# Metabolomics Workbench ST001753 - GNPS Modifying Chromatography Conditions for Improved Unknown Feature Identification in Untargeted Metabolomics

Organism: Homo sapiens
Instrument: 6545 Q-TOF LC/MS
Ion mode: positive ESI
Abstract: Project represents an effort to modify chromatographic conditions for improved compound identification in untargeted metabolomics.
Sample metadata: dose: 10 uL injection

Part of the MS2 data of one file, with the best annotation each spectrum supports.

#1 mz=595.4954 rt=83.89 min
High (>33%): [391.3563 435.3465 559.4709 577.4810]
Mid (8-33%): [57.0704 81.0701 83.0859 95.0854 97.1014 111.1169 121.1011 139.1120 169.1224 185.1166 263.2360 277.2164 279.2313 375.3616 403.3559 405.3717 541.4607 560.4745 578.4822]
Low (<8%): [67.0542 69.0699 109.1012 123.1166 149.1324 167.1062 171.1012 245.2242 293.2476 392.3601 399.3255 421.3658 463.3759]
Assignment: The ion is C36H67O6+. Confidence 0.95.

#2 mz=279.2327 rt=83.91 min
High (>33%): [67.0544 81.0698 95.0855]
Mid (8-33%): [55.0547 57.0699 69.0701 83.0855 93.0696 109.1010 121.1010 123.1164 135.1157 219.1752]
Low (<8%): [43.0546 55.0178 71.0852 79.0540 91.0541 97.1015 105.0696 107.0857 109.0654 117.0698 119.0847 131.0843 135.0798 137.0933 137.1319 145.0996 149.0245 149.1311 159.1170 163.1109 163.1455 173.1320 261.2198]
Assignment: The ion is C18H31O2+. Likely class: Fatty Acyls. Confidence 1.00.

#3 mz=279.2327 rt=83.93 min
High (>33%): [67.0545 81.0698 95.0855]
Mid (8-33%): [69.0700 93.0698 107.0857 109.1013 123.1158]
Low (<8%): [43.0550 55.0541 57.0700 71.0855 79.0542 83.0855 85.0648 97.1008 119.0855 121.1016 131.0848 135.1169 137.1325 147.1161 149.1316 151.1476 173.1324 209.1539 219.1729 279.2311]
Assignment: The ion is C18H31O2+. Likely class: Fatty Acyls. Confidence 1.00.

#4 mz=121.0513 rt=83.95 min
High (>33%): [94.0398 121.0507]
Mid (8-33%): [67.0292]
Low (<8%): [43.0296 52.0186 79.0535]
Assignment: [M+H]+ of Purine (C5H4N4); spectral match. c1ncc2nc[nH]c2n1. Class: Imidazopyrimidines.

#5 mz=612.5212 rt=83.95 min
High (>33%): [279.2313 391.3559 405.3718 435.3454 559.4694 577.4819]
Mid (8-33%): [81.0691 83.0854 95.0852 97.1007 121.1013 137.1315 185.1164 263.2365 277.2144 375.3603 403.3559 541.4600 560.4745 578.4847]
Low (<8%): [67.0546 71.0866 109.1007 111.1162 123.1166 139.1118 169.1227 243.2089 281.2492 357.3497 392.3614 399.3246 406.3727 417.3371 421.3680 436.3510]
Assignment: Ion C36H70NO6+, likely [M+NH4]+ of C36H66O6; structure open. Confidence 0.93.

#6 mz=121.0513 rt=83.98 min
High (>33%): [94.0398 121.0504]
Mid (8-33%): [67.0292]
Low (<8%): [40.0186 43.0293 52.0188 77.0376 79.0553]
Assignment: Putatively Purine (C5H4N4, [M+H]+): c1ncc2nc[nH]c2n1. Compound class: Organoheterocyclic compounds > Imidazopyrimidines.

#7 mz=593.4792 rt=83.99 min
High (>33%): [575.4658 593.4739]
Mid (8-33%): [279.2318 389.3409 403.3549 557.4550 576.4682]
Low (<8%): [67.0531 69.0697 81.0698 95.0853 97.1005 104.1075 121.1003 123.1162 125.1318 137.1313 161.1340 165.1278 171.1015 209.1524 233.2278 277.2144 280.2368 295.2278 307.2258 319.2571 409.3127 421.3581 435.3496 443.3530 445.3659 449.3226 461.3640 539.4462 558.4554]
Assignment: The ion is C36H65O6+. Confidence 0.93.

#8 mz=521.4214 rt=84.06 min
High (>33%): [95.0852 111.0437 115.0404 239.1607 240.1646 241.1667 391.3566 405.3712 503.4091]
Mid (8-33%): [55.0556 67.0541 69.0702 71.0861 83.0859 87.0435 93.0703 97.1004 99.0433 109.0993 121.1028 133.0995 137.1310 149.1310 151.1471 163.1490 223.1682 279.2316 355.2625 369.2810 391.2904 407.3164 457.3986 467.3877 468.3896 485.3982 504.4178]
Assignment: The ion is C32H57O5+. Confidence 0.94.

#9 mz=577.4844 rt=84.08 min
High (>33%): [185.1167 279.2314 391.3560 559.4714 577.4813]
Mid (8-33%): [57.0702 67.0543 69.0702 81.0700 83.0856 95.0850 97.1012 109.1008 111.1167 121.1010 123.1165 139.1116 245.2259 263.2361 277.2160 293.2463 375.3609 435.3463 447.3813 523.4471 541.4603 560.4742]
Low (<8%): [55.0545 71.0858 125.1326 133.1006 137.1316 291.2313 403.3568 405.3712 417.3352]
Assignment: Best ion formula, uncertain: C36H65O5+. Confidence 0.71.

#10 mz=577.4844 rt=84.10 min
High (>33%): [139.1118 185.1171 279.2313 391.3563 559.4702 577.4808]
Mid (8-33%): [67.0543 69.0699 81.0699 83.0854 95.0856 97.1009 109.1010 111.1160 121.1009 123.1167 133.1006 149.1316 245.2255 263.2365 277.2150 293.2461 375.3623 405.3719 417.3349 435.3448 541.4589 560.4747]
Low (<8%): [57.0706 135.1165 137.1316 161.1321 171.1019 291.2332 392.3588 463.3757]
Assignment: Best ion formula, uncertain: C36H65O5+. Confidence 0.71.

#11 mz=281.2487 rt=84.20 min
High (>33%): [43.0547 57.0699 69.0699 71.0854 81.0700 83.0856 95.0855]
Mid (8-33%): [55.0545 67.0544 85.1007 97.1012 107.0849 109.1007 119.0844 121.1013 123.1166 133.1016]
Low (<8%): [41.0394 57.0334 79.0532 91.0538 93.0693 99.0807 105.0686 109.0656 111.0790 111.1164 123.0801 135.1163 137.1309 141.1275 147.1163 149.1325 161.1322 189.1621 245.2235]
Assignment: The ion is C18H33O2+. Likely class: Fatty Acyls. Confidence 1.00.

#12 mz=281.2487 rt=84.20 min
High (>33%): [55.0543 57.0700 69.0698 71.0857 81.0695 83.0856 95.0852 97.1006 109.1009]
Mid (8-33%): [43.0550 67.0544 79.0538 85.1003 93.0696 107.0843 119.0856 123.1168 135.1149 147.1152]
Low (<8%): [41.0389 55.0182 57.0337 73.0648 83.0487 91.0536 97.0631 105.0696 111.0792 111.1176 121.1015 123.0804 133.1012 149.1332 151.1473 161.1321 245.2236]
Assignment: The ion is C18H33O2+. Likely class: Fatty Acyls. Confidence 1.00.
Possible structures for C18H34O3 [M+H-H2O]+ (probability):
- 10-Oxooctadecanoic acid, CCCCCCCCC(=O)CCCCCCCCC(=O)O: 0.30
- FA 18:1+1O, CCCCCCCCC1OC1CCCCCCCC(=O)O: 0.03
- none of these: 0.67
